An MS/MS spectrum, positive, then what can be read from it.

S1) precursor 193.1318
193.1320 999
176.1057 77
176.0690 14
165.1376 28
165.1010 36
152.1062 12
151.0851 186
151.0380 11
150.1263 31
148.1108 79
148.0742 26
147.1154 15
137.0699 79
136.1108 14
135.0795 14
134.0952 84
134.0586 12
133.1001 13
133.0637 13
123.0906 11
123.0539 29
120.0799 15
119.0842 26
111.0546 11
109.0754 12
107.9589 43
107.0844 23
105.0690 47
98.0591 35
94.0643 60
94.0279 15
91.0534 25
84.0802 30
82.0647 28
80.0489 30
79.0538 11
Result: Composition C11H17N2O+; not identified further. (p = 0.99). RT 3.0 min.
Peak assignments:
- 79.0538 C6H7+ loss of C5H10N2O
- 80.0489 C5H6N+ loss of C6H11NO
- 82.0647 C5H8N+ loss of C6H9NO
- 84.0802 C5H10N+ loss of C6H7NO
- 91.0534 C7H7+ loss of C4H10N2O
- 94.0279 C5H4NO+ loss of C6H13N
- 94.0643 C6H8N+ loss of C5H9NO
- 98.0591 C5H8NO+ loss of C6H9N
- 105.0690 C8H9+ loss of C3H8N2O
- 107.0844 C8H11+ loss of C3H6N2O
- 109.0754 C6H9N2+ loss of C5H8O
- 111.0546 C5H7N2O+ loss of C6H10
- 119.0842 C9H11+ loss of C2H6N2O
- 120.0799 C8H10N+ loss of C3H7NO
- 123.0539 C6H7N2O+ loss of C5H10
- 123.0906 C7H11N2+ loss of C4H6O
- 133.0637 C9H9O+ loss of C2H8N2
- 133.1001 C10H13+ loss of CH4N2O
- 134.0586 C8H8NO+ loss of C3H9N
- 134.0952 C9H12N+ loss of C2H5NO
- 135.0795 C9H11O+ loss of C2H6N2
- 136.1108 C9H14N+ loss of C2H3NO
- 137.0699 C7H9N2O+ loss of C4H8
- 148.0742 C9H10NO+ loss of C2H7N
- 148.1108 C10H14N+ loss of CH3NO
- 150.1263 C10H16N+ loss of HNCO
- 151.0851 C8H11N2O+ loss of C3H6
- 152.1062 C9H14NO+ loss of C2H3N
- 165.1010 C9H13N2O+ loss of C2H4
- 165.1376 C10H17N2+ loss of CO
- 176.1057 C11H14NO+ loss of NH3
- 193.1320 C11H17N2O+ precursor

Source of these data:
Species: Homo sapiens
Mass spectrometer: Q Exactive
Material: tooth powder
Method: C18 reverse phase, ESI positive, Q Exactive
Clinical group: no disease reported
Extract: methanol-water (1:1)
Project: phase2 1000 teeth
Repository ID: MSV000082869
